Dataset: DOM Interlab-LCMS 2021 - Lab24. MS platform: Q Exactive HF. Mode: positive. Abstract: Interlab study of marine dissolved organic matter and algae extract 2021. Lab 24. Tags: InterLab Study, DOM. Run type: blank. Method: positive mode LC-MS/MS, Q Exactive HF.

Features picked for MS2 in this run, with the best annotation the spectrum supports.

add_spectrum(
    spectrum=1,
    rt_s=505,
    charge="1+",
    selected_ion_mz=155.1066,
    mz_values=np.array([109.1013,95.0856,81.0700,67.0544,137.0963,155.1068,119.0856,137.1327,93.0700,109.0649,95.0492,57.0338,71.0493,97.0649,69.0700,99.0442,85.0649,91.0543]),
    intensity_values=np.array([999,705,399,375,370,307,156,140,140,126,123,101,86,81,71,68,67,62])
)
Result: C9H15O2+; most likely C9H14O2 as [M+H]+. No structure assigned. Confidence 0.82.
Peak assignments: 155.1068 = C9H15O2+ precursor | 137.0963 = C9H13O+ | 119.0856 = C9H11+ | 109.1013 = C8H13+ | 109.0649 = C7H9O+ | 99.0442 = C5H7O2+ | 97.0649 = C6H9O+ | 95.0856 = C7H11+ | 95.0492 = C6H7O+ | 93.0700 = C7H9+ | 91.0543 = C7H7+ | 85.0649 = C5H9O+ | 81.0700 = C6H9+ | 71.0493 = C4H7O+ | 69.0700 = C5H9+ | 67.0544 = C5H7+ | 57.0338 = C3H5O+
Possible structures for C9H14O2 [M+H]+ (probability): 5-pent-1-enyloxolan-2-one, CCCC=CC1CCC(=O)O1 (18%) | something else (82%)

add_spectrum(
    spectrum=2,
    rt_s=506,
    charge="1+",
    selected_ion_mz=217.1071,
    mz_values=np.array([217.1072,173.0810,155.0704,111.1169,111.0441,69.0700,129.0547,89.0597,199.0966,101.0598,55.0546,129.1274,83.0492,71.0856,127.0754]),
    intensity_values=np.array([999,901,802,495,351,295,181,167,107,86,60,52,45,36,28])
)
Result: Ion formula probably C10H17O5+. Confidence 0.82.
Peak assignments: 217.1072 = C10H17O5+ precursor | 199.0966 = C10H15O4+ | 173.0810 = C8H13O4+ | 155.0704 = C8H11O3+ | 129.1274 = C8H17O+ | 129.0547 = C6H9O3+ | 111.1169 = C8H15+ | 111.0441 = C6H7O2+ | 101.0598 = C5H9O2+ | 89.0597 = C4H9O2+ | 83.0492 = C5H7O+ | 71.0856 = C5H11+ | 69.0700 = C5H9+ | 55.0546 = C4H7+

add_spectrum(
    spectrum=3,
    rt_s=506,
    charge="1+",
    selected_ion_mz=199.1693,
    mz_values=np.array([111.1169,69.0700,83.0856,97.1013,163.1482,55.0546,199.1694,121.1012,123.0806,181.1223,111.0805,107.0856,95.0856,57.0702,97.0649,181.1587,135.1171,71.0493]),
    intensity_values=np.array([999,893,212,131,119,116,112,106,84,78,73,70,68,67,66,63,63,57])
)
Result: C12H23O2+; most likely C12H22O2 as [M+H]+. No structure assigned. Confidence 0.71.
Peak assignments: 199.1694 = C12H23O2+ precursor | 181.1587 = C12H21O+ | 163.1482 = C12H19+ | 135.1171 = C10H15+ | 121.1012 = C9H13+ | 111.1169 = C8H15+ | 111.0805 = C7H11O+ | 107.0856 = C8H11+ | 97.1013 = C7H13+ | 97.0649 = C6H9O+ | 95.0856 = C7H11+ | 83.0856 = C6H11+ | 71.0493 = C4H7O+ | 69.0700 = C5H9+ | 57.0702 = C4H9+ | 55.0546 = C4H7+

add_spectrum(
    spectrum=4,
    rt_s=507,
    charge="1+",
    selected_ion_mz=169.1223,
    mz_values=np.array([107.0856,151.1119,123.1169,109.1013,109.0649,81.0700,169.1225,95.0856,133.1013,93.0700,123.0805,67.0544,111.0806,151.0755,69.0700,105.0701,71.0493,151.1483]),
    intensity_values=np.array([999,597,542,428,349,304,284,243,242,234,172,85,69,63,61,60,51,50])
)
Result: Ion formula C10H17O2+; adduct and structure open. Confidence 1.00.
Peak assignments: 169.1225 = C10H17O2+ precursor | 151.1119 = C10H15O+ | 133.1013 = C10H13+ | 123.1169 = C9H15+ | 123.0805 = C8H11O+ | 111.0806 = C7H11O+ | 109.1013 = C8H13+ | 109.0649 = C7H9O+ | 107.0856 = C8H11+ | 105.0701 = C8H9+ | 95.0856 = C7H11+ | 93.0700 = C7H9+ | 81.0700 = C6H9+ | 71.0493 = C4H7O+ | 69.0700 = C5H9+ | 67.0544 = C5H7+

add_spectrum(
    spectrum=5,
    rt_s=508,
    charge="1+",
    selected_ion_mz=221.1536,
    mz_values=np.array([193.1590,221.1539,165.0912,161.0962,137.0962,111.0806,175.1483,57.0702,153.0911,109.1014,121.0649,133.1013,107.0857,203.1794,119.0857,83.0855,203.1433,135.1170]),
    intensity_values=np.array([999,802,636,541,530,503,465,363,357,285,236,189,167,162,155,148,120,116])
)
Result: Ion formula C14H21O2+; adduct and structure open. Confidence 1.00.
Peak assignments: 221.1539 = C14H21O2+ precursor | 203.1433 = C14H19O+ | 193.1590 = C13H21O+ | 175.1483 = C13H19+ | 165.0912 = C10H13O2+ | 161.0962 = C11H13O+ | 153.0911 = C9H13O2+ | 137.0962 = C9H13O+ | 135.1170 = C10H15+ | 133.1013 = C10H13+ | 121.0649 = C8H9O+ | 119.0857 = C9H11+ | 111.0806 = C7H11O+ | 109.1014 = C8H13+ | 107.0857 = C8H11+ | 83.0855 = C6H11+ | 57.0702 = C4H9+

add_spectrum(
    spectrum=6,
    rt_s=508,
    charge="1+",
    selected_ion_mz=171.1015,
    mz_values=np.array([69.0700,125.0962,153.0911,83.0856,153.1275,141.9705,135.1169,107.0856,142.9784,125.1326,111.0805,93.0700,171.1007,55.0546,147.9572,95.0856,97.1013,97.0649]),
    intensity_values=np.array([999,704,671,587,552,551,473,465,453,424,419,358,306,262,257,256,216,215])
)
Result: Ion formula C9H15O3+; adduct and structure open. Confidence 1.00.
Peak assignments: 171.1007 = C9H15O3+ precursor | 153.0911 = C9H13O2+ | 125.0962 = C8H13O+ | 111.0805 = C7H11O+ | 107.0856 = C8H11+ | 97.1013 = C7H13+ | 97.0649 = C6H9O+ | 95.0856 = C7H11+ | 93.0700 = C7H9+ | 83.0856 = C6H11+ | 69.0700 = C5H9+ | 55.0546 = C4H7+

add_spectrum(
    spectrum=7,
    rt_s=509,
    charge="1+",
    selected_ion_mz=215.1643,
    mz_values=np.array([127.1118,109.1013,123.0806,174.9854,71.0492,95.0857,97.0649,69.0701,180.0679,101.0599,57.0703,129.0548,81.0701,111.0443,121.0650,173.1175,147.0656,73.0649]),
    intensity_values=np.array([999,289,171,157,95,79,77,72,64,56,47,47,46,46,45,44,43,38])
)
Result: C12H23O3+; most likely C12H22O3 as [M+H]+. No structure assigned. Confidence 0.93.
Peak assignments: 173.1175 = C9H17O3+ | 129.0548 = C6H9O3+ | 127.1118 = C8H15O+ | 111.0443 = C6H7O2+ | 109.1013 = C8H13+ | 101.0599 = C5H9O2+ | 97.0649 = C6H9O+ | 95.0857 = C7H11+ | 81.0701 = C6H9+ | 71.0492 = C4H7O+ | 69.0701 = C5H9+ | 57.0703 = C4H9+

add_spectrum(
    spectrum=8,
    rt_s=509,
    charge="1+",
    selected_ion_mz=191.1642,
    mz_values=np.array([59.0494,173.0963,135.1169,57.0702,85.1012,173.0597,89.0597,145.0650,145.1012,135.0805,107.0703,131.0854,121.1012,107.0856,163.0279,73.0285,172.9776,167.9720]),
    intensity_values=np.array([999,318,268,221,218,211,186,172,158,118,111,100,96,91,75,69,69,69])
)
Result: C10H23O3+; most likely C10H22O3 as [M+H]+. No structure assigned. Class: Organooxygen compounds. Confidence 0.96.
Peak assignments: 121.1012 = C9H13+ | 107.0856 = C8H11+ | 107.0703 = C4H11O3+ | 89.0597 = C4H9O2+ | 85.1012 = C6H13+ | 73.0285 = C3H5O2+ | 59.0494 = C3H7O+ | 57.0702 = C4H9+

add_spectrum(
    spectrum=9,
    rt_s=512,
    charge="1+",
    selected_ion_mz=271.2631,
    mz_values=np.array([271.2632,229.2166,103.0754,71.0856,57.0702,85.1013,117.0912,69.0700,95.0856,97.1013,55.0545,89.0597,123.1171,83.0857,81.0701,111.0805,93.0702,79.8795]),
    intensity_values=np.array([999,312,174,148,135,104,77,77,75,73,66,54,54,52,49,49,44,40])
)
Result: C17H35O2+; most likely C17H34O2 as [M+H]+. No structure assigned. Class: Fatty Acyls. Confidence 0.95.
Peak assignments: 271.2632 = C17H35O2+ precursor | 229.2166 = C14H29O2+ | 123.1171 = C9H15+ | 117.0912 = C6H13O2+ | 111.0805 = C7H11O+ | 103.0754 = C5H11O2+ | 97.1013 = C7H13+ | 95.0856 = C7H11+ | 93.0702 = C7H9+ | 85.1013 = C6H13+ | 83.0857 = C6H11+ | 81.0701 = C6H9+ | 71.0856 = C5H11+ | 69.0700 = C5H9+ | 57.0702 = C4H9+ | 55.0545 = C4H7+
Possible structures for C17H34O2 [M+H]+ (probability): Isopropyl myristate, CCCCCCCCCCCCCC(=O)OC(C)C (19%) | Propyl tetradecanoate, CCCCCCCCCCCCCC(=O)OCCC (6%) | something else (75%)

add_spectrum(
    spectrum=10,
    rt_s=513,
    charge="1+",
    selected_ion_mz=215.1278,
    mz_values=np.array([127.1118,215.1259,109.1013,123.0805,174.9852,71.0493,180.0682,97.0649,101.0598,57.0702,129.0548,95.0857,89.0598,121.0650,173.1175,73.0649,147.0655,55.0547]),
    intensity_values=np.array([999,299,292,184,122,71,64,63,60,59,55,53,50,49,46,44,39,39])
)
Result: Ion formula C11H19O4+; adduct and structure open. Confidence 0.96.
Peak assignments: 215.1259 = C11H19O4+ precursor | 173.1175 = C9H17O3+ | 129.0548 = C6H9O3+ | 127.1118 = C8H15O+ | 123.0805 = C8H11O+ | 121.0650 = C8H9O+ | 109.1013 = C8H13+ | 101.0598 = C5H9O2+ | 97.0649 = C6H9O+ | 95.0857 = C7H11+ | 89.0598 = C4H9O2+ | 73.0649 = C4H9O+ | 71.0493 = C4H7O+ | 57.0702 = C4H9+

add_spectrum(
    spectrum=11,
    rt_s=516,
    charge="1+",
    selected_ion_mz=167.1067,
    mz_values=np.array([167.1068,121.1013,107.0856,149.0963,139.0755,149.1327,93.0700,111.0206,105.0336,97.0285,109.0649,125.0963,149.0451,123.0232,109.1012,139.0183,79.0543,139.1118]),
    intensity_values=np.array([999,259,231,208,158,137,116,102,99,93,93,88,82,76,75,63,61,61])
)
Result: Ion formula C10H15O2+; adduct and structure open. May be an in-source fragment. Confidence 1.00.
Peak assignments: 167.1068 = C10H15O2+ precursor | 149.0963 = C10H13O+ | 139.1118 = C9H15O+ | 139.0755 = C8H11O2+ | 125.0963 = C8H13O+ | 121.1013 = C9H13+ | 109.1012 = C8H13+ | 109.0649 = C7H9O+ | 107.0856 = C8H11+ | 105.0336 = C7H5O+ | 97.0285 = C5H5O2+ | 93.0700 = C7H9+ | 79.0543 = C6H7+

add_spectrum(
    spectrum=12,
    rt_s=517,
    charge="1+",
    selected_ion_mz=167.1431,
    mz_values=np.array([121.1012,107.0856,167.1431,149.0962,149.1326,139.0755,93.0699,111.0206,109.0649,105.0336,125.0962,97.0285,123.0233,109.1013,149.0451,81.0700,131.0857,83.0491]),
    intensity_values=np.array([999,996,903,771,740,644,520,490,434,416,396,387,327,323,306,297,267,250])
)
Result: Ion formula C11H19O+; adduct and structure open. Confidence 1.00.
Peak assignments: 167.1431 = C11H19O+ precursor | 149.1326 = C11H17+ | 125.0962 = C8H13O+ | 121.1012 = C9H13+ | 109.1013 = C8H13+ | 109.0649 = C7H9O+ | 107.0856 = C8H11+ | 93.0699 = C7H9+ | 83.0491 = C5H7O+ | 81.0700 = C6H9+

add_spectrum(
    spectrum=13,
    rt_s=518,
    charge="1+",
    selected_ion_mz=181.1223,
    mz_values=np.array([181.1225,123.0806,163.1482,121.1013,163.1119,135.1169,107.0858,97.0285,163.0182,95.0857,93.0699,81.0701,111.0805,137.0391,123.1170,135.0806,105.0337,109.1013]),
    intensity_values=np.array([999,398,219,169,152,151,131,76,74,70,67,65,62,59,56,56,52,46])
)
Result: Ion formula C11H17O2+; adduct and structure open. Confidence 1.00.
Peak assignments: 181.1225 = C11H17O2+ precursor | 163.1119 = C11H15O+ | 135.1169 = C10H15+ | 135.0806 = C9H11O+ | 123.1170 = C9H15+ | 123.0806 = C8H11O+ | 121.1013 = C9H13+ | 111.0805 = C7H11O+ | 109.1013 = C8H13+ | 107.0858 = C8H11+ | 97.0285 = C5H5O2+ | 95.0857 = C7H11+ | 93.0699 = C7H9+ | 81.0701 = C6H9+
Possible structures for C11H16O2 [M+H]+ (probability): Dihydroactinidiolide, CC1(C)CCCC2(C)OC(=O)C=C12 (10%) | CC1=C(C)C2(C)CC(=O)OC2(C)C1 (4%) | something else (86%)

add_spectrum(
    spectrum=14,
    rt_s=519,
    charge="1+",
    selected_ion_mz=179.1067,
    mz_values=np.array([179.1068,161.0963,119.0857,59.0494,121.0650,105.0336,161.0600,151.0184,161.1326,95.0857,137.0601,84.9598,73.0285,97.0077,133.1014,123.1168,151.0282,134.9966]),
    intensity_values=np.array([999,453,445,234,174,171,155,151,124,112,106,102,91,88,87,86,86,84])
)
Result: C11H15O2+; most likely C11H14O2 as [M+H]+. No structure assigned. Confidence 0.93.
Peak assignments: 179.1068 = C11H15O2+ precursor | 161.0963 = C11H13O+ | 137.0601 = C8H9O2+ | 133.1014 = C10H13+ | 123.1168 = C9H15+ | 121.0650 = C8H9O+ | 119.0857 = C9H11+ | 105.0336 = C7H5O+ | 95.0857 = C7H11+ | 73.0285 = C3H5O2+ | 59.0494 = C3H7O+

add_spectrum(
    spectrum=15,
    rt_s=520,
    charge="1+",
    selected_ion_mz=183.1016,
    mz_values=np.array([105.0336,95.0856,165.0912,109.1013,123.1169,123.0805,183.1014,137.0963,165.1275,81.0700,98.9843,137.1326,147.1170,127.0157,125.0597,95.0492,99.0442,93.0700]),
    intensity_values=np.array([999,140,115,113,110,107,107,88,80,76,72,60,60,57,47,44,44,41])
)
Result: C10H15O3+; most likely C10H14O3 as [M+H]+. No structure assigned. Confidence 0.82.
Peak assignments: 183.1014 = C10H15O3+ precursor | 165.0912 = C10H13O2+ | 137.0963 = C9H13O+ | 125.0597 = C7H9O2+ | 123.0805 = C8H11O+ | 109.1013 = C8H13+ | 105.0336 = C7H5O+ | 99.0442 = C5H7O2+ | 95.0856 = C7H11+ | 95.0492 = C6H7O+ | 93.0700 = C7H9+ | 81.0700 = C6H9+

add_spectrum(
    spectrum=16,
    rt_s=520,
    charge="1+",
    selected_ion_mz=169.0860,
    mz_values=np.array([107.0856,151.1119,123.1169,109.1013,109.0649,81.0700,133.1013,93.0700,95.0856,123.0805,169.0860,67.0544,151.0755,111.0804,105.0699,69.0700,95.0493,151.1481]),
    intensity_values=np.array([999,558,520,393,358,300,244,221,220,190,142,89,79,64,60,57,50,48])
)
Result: C9H13O3+; most likely C9H12O3 as [M+H]+. No structure assigned. Confidence 0.92.
Peak assignments: 169.0860 = C9H13O3+ precursor | 151.0755 = C9H11O2+ | 123.0805 = C8H11O+ | 111.0804 = C7H11O+ | 109.0649 = C7H9O+ | 107.0856 = C8H11+ | 105.0699 = C8H9+ | 95.0856 = C7H11+ | 95.0493 = C6H7O+ | 93.0700 = C7H9+ | 81.0700 = C6H9+ | 69.0700 = C5H9+ | 67.0544 = C5H7+

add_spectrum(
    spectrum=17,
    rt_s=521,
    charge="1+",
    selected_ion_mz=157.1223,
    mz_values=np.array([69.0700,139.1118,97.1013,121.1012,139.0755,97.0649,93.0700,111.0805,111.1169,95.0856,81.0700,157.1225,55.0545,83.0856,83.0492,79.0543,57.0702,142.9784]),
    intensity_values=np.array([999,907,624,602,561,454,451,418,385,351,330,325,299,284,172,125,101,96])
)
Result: C9H17O2+; most likely C9H16O2 as [M+H]+. No structure assigned. Class: Lactones. Confidence 0.94.
Peak assignments: 157.1225 = C9H17O2+ precursor | 139.1118 = C9H15O+ | 121.1012 = C9H13+ | 111.1169 = C8H15+ | 111.0805 = C7H11O+ | 97.1013 = C7H13+ | 97.0649 = C6H9O+ | 95.0856 = C7H11+ | 93.0700 = C7H9+ | 83.0856 = C6H11+ | 83.0492 = C5H7O+ | 81.0700 = C6H9+ | 79.0543 = C6H7+ | 69.0700 = C5H9+ | 57.0702 = C4H9+ | 55.0545 = C4H7+
Possible structures for C9H16O2 [M+H]+ (probability): Hept-trans-2-en-1-yl acetate, CCCCC=CCOC(C)=O (3%) | hex-2-en-1-yl propanoate, CCCC=CCOC(=O)CC (3%) | Delta-nonalactone, CCCCC1CCCC(=O)O1 (3%) | Allyl hexanoate, C=CCOC(=O)CCCCC (3%) | something else (88%)

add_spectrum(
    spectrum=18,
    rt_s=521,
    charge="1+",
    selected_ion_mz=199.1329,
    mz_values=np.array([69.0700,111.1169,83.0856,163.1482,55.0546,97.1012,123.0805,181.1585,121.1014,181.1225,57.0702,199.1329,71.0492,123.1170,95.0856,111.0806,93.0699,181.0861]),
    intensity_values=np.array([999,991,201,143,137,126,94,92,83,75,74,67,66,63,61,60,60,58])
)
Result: Ion formula C11H19O3+; adduct and structure open. Confidence 0.99.
Peak assignments: 199.1329 = C11H19O3+ precursor | 181.1225 = C11H17O2+ | 123.1170 = C9H15+ | 123.0805 = C8H11O+ | 121.1014 = C9H13+ | 111.1169 = C8H15+ | 111.0806 = C7H11O+ | 97.1012 = C7H13+ | 95.0856 = C7H11+ | 93.0699 = C7H9+ | 83.0856 = C6H11+ | 71.0492 = C4H7O+ | 69.0700 = C5H9+ | 57.0702 = C4H9+ | 55.0546 = C4H7+

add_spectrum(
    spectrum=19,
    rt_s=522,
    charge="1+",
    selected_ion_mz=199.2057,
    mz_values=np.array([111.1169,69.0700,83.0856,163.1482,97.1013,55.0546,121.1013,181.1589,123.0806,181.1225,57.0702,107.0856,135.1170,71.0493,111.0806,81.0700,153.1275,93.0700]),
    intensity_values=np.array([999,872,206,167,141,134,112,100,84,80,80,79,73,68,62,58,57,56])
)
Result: C13H27O+; most likely C13H26O as [M+H]+. No structure assigned. Confidence 0.96.
Peak assignments: 111.1169 = C8H15+ | 97.1013 = C7H13+ | 83.0856 = C6H11+ | 81.0700 = C6H9+ | 71.0493 = C4H7O+ | 69.0700 = C5H9+ | 57.0702 = C4H9+ | 55.0546 = C4H7+

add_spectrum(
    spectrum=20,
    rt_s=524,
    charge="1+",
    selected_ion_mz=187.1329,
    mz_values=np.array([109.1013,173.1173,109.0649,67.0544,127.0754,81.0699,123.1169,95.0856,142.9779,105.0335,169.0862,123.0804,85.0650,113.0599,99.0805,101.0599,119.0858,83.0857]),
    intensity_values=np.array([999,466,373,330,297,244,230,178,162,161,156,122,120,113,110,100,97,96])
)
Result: Ion formula C10H19O3+; adduct and structure open. Confidence 1.00.
Peak assignments: 173.1173 = C9H17O3+ | 127.0754 = C7H11O2+ | 123.1169 = C9H15+ | 123.0804 = C8H11O+ | 119.0858 = C9H11+ | 113.0599 = C6H9O2+ | 109.1013 = C8H13+ | 109.0649 = C7H9O+ | 101.0599 = C5H9O2+ | 99.0805 = C6H11O+ | 95.0856 = C7H11+ | 85.0650 = C5H9O+ | 83.0857 = C6H11+ | 81.0699 = C6H9+ | 67.0544 = C5H7+

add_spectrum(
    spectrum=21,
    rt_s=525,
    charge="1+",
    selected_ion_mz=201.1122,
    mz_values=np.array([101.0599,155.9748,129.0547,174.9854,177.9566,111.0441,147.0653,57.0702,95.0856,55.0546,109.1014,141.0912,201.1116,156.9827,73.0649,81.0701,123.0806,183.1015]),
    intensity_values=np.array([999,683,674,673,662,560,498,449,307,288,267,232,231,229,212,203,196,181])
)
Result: Ion formula C10H17O4+; adduct and structure open. Confidence 0.98.
Peak assignments: 201.1116 = C10H17O4+ precursor | 183.1015 = C10H15O3+ | 147.0653 = C6H11O4+ | 141.0912 = C8H13O2+ | 129.0547 = C6H9O3+ | 123.0806 = C8H11O+ | 111.0441 = C6H7O2+ | 109.1014 = C8H13+ | 101.0599 = C5H9O2+ | 95.0856 = C7H11+ | 81.0701 = C6H9+ | 73.0649 = C4H9O+ | 57.0702 = C4H9+ | 55.0546 = C4H7+

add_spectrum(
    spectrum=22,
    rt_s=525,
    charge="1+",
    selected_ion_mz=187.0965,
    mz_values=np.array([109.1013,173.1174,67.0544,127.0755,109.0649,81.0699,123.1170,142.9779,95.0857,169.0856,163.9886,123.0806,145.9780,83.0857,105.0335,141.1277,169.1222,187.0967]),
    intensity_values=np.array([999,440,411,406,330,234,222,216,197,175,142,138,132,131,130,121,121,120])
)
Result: C9H15O4+; most likely C9H14O4 as [M+H]+. No structure assigned. Confidence 0.95.
Peak assignments: 187.0967 = C9H15O4+ precursor | 169.0856 = C9H13O3+ | 127.0755 = C7H11O2+ | 123.0806 = C8H11O+ | 109.1013 = C8H13+ | 109.0649 = C7H9O+ | 105.0335 = C7H5O+ | 95.0857 = C7H11+ | 83.0857 = C6H11+ | 81.0699 = C6H9+ | 67.0544 = C5H7+

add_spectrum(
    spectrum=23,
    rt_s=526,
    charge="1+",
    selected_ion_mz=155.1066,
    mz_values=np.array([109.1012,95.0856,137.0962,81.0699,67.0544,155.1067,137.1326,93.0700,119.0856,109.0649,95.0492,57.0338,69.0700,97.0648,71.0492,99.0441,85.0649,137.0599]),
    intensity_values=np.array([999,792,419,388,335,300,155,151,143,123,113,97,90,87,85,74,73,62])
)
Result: Ion formula C9H15O2+; adduct and structure open. Confidence 1.00.
Peak assignments: 155.1067 = C9H15O2+ precursor | 137.0962 = C9H13O+ | 119.0856 = C9H11+ | 109.1012 = C8H13+ | 109.0649 = C7H9O+ | 99.0441 = C5H7O2+ | 97.0648 = C6H9O+ | 95.0856 = C7H11+ | 95.0492 = C6H7O+ | 93.0700 = C7H9+ | 85.0649 = C5H9O+ | 81.0699 = C6H9+ | 71.0492 = C4H7O+ | 69.0700 = C5H9+ | 67.0544 = C5H7+ | 57.0338 = C3H5O+

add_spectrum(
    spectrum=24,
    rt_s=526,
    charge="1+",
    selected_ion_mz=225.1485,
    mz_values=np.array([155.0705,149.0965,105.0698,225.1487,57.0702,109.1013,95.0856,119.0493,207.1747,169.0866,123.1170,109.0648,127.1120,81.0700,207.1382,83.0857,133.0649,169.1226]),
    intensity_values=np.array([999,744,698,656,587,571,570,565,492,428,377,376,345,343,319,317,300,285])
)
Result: Ion formula C13H21O3+; adduct and structure open. Confidence 1.00.
Peak assignments: 225.1487 = C13H21O3+ precursor | 207.1382 = C13H19O2+ | 169.1226 = C10H17O2+ | 169.0866 = C9H13O3+ | 155.0705 = C8H11O3+ | 149.0965 = C10H13O+ | 127.1120 = C8H15O+ | 123.1170 = C9H15+ | 119.0493 = C8H7O+ | 109.1013 = C8H13+ | 109.0648 = C7H9O+ | 105.0698 = C8H9+ | 95.0856 = C7H11+ | 83.0857 = C6H11+ | 81.0700 = C6H9+ | 57.0702 = C4H9+

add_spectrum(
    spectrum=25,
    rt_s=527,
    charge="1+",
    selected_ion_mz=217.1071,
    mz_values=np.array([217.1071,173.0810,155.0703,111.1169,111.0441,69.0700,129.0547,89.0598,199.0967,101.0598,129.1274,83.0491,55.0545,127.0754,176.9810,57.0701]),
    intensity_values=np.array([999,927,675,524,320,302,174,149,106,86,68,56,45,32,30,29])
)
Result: Ion formula probably C10H17O5+. Confidence 0.82.
Peak assignments: 217.1071 = C10H17O5+ precursor | 199.0967 = C10H15O4+ | 173.0810 = C8H13O4+ | 155.0703 = C8H11O3+ | 129.1274 = C8H17O+ | 129.0547 = C6H9O3+ | 111.1169 = C8H15+ | 111.0441 = C6H7O2+ | 101.0598 = C5H9O2+ | 89.0598 = C4H9O2+ | 83.0491 = C5H7O+ | 69.0700 = C5H9+ | 55.0545 = C4H7+

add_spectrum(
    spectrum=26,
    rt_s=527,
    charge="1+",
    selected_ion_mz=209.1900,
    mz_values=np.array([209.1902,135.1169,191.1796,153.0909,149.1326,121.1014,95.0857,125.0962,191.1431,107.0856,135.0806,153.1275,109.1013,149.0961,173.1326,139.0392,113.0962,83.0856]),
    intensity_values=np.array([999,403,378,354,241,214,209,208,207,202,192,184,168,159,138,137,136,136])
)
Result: Ion formula C14H25O+; adduct and structure open. Confidence 1.00.
Peak assignments: 209.1902 = C14H25O+ precursor | 191.1796 = C14H23+ | 153.1275 = C10H17O+ | 149.1326 = C11H17+ | 135.1169 = C10H15+ | 125.0962 = C8H13O+ | 121.1014 = C9H13+ | 113.0962 = C7H13O+ | 109.1013 = C8H13+ | 107.0856 = C8H11+ | 95.0857 = C7H11+ | 83.0856 = C6H11+

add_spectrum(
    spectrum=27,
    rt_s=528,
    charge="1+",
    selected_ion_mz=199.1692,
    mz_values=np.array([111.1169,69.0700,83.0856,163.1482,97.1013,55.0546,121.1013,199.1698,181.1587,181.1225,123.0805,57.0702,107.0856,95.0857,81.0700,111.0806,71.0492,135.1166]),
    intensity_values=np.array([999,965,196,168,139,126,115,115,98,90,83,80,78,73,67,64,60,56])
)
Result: C12H23O2+; most likely C12H22O2 as [M+H]+. No structure assigned. Confidence 0.85.
Peak assignments: 199.1698 = C12H23O2+ precursor | 181.1587 = C12H21O+ | 163.1482 = C12H19+ | 135.1166 = C10H15+ | 121.1013 = C9H13+ | 111.1169 = C8H15+ | 111.0806 = C7H11O+ | 107.0856 = C8H11+ | 97.1013 = C7H13+ | 95.0857 = C7H11+ | 83.0856 = C6H11+ | 81.0700 = C6H9+ | 71.0492 = C4H7O+ | 69.0700 = C5H9+ | 57.0702 = C4H9+ | 55.0546 = C4H7+

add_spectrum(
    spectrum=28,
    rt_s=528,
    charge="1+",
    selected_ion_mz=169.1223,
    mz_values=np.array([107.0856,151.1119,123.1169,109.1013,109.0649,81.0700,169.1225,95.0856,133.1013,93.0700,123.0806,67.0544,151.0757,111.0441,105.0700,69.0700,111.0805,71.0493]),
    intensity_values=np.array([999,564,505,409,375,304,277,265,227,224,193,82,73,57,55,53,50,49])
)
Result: Ion formula C10H17O2+; adduct and structure open. Confidence 1.00.
Peak assignments: 169.1225 = C10H17O2+ precursor | 151.1119 = C10H15O+ | 133.1013 = C10H13+ | 123.1169 = C9H15+ | 123.0806 = C8H11O+ | 111.0805 = C7H11O+ | 111.0441 = C6H7O2+ | 109.1013 = C8H13+ | 109.0649 = C7H9O+ | 107.0856 = C8H11+ | 105.0700 = C8H9+ | 95.0856 = C7H11+ | 93.0700 = C7H9+ | 81.0700 = C6H9+ | 71.0493 = C4H7O+ | 69.0700 = C5H9+ | 67.0544 = C5H7+

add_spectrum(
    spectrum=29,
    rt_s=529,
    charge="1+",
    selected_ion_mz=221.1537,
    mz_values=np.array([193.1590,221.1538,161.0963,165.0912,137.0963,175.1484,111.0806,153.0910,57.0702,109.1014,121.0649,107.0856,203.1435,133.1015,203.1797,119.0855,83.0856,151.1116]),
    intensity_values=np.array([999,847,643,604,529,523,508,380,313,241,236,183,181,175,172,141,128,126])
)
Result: Ion formula C14H21O2+; adduct and structure open. Confidence 1.00.
Peak assignments: 221.1538 = C14H21O2+ precursor | 203.1435 = C14H19O+ | 193.1590 = C13H21O+ | 175.1484 = C13H19+ | 165.0912 = C10H13O2+ | 161.0963 = C11H13O+ | 153.0910 = C9H13O2+ | 151.1116 = C10H15O+ | 137.0963 = C9H13O+ | 133.1015 = C10H13+ | 121.0649 = C8H9O+ | 119.0855 = C9H11+ | 111.0806 = C7H11O+ | 109.1014 = C8H13+ | 107.0856 = C8H11+ | 83.0856 = C6H11+ | 57.0702 = C4H9+
